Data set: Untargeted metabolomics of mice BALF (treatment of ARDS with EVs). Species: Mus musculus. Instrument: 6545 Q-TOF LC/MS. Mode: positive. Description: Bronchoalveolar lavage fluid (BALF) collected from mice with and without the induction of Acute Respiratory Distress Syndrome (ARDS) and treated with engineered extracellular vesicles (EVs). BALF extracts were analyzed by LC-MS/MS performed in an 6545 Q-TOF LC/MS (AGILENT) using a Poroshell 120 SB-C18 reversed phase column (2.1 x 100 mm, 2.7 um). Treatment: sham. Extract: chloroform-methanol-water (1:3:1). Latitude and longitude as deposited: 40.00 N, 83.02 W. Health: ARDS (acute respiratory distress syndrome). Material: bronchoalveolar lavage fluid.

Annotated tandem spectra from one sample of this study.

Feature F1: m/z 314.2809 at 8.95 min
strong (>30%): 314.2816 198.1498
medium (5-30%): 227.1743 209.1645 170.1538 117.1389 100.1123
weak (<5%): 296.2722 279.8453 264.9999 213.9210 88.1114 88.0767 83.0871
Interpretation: C17H36N3O2+; most likely C17H35N3O2 as [M+H]+. No structure assigned.
Structure candidates for C17H35N3O2 [M+H]+, most likely first: 0.20 CCCCCNC(=O)CCCCC(=O)NCCCCCCN (in silico); 0.80 none of these
Peaks: 88.0767 C4H10NO+; 88.1114 C5H14N+; 100.1123 C6H14N+; 117.1389 C6H17N2+; 170.1538 C10H20NO+; 198.1498 C11H20NO2+; 227.1743 C12H23N2O2+; 314.2816 precursor

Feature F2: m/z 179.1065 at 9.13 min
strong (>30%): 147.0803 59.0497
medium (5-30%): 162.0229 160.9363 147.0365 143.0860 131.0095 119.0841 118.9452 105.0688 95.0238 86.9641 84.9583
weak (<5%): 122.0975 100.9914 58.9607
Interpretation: C11H15O2+; most likely C11H14O2 as [M+H]+. No structure assigned.
Structure candidates for C11H14O2 [M+H]+, most likely first: 0.25 Methyl 4-phenylbutanoate, COC(=O)CCCc1ccccc1; 0.04 1-methoxy-4-propan-2-ylbicyclo[3.2.0]hepta-3,6-dien-2-one, COC12C=CC1C(C(C)C)=CC2=O; 0.71 none of these
Peaks: 59.0497 C3H7O+; 105.0688 C8H9+; 143.0860 C11H11+; 147.0803 C10H11O+

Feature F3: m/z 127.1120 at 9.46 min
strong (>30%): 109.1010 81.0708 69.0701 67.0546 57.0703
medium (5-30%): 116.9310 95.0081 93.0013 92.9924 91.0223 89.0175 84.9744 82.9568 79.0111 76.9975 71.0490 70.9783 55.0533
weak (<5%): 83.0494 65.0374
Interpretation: The ion is C8H15O+.
Peaks: 55.0533 C4H7+; 57.0703 C4H9+; 65.0374 C5H5+; 67.0546 C5H7+; 69.0701 C5H9+; 71.0490 C4H7O+; 81.0708 C6H9+; 83.0494 C5H7O+; 109.1010 C8H13+

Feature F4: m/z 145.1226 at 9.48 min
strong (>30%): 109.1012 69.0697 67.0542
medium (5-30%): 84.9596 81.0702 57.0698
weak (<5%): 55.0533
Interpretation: C8H17O2+; most likely C8H16O2 as [M+H]+. No structure assigned.
Peaks: 55.0533 C4H7+; 57.0698 C4H9+; 67.0542 C5H7+; 69.0697 C5H9+; 81.0702 C6H9+; 109.1012 C8H13+

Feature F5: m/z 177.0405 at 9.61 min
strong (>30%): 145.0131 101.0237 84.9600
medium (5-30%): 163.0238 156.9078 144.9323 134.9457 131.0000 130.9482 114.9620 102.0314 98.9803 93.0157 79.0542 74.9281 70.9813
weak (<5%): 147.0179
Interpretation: C6H9O6+; most likely C6H8O6 as [M+H]+. No structure assigned.
Structure candidates for C6H8O6 [M+H]+, most likely first: 0.28 2-methoxycarbonyloxyethenyl methyl carbonate, COC(=O)OC=COC(=O)OC; 0.07 3-methoxy-2-methoxycarbonyl-3-oxopropanoic acid, COC(=O)C(C(=O)O)C(=O)OC (in silico); 0.65 none of these
Peaks: 101.0237 C4H5O3+; 145.0131 C5H5O5+; 163.0238 C5H7O6+

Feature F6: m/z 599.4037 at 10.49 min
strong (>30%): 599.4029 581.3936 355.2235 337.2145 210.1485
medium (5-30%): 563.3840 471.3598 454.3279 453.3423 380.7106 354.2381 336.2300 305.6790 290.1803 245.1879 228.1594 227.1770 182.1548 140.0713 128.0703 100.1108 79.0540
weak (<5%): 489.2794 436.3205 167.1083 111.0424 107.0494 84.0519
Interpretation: C30H55N4O8+; most likely C30H54N4O8 as [M+H]+. No structure assigned.
Structure candidates for C30H54N4O8 [M+H]+, most likely first: 0.10 O=C(O)CCCCC(=O)NCCCCCCNC(=O)CCCCC(=O)NCCCCCCNC(=O)CCCCC(=O)O (in silico); 0.90 none of these
Peaks: 79.0540 C6H7+; 107.0494 C7H7O+; 128.0703 C6H10NO2+; 140.0713 C7H10NO2+; 182.1548 C11H20NO+; 210.1485 C12H20NO2+; 227.1770 C12H23N2O2+; 228.1594 C12H22NO3+; 245.1879 C15H23N3+•; 337.2145 C18H29N2O4+; 354.2381 C18H32N3O4+; 355.2235 C18H31N2O5+; 436.3205 C29H42NO2+; 454.3279 C24H44N3O5+; 471.3598 C29H47N2O3+; 563.3840 C30H51N4O6+; 581.3936 C30H53N4O7+; 599.4029 precursor

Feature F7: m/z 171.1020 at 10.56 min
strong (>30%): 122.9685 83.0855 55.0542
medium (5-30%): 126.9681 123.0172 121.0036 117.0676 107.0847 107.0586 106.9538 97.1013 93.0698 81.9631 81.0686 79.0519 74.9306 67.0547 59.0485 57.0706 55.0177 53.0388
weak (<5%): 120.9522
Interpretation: The ion is C9H15O3+.
Structure candidates for C9H14O3 [M+H]+, most likely first: 0.05 3,3,4,4-tetramethyloxane-2,6-dione, CC1(C)CC(=O)OC(=O)C1(C)C; 0.05 3-methyl-3-propyloxane-2,6-dione, CCCC1(C)CCC(=O)OC1=O; 0.05 3-(2-methylpropyl)oxane-2,6-dione, CC(C)CC1CCC(=O)OC1=O; 0.03 3-butyloxane-2,6-dione, CCCCC1CCC(=O)OC1=O; 0.03 3,3-diethyloxane-2,6-dione, CCC1(CC)CCC(=O)OC1=O; 0.79 none of these
Peaks: 53.0388 C4H5+; 55.0177 C3H3O+; 55.0542 C4H7+; 57.0706 C4H9+; 59.0485 C3H7O+; 67.0547 C5H7+; 83.0855 C6H11+; 93.0698 C7H9+; 97.1013 C7H13+; 107.0847 C8H11+

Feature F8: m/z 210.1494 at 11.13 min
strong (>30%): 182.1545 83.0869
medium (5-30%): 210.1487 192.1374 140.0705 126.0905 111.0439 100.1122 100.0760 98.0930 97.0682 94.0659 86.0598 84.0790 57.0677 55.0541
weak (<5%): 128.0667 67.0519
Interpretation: The ion is C12H20NO2+.
Peaks: 55.0541 C4H7+; 86.0598 C4H8NO+; 94.0659 C6H8N+; 100.0760 C5H10NO+; 100.1122 C6H14N+; 111.0439 C6H7O2+; 126.0905 C7H12NO+; 140.0705 C7H10NO2+; 182.1545 C11H20NO+; 192.1374 C12H18NO+; 210.1487 precursor
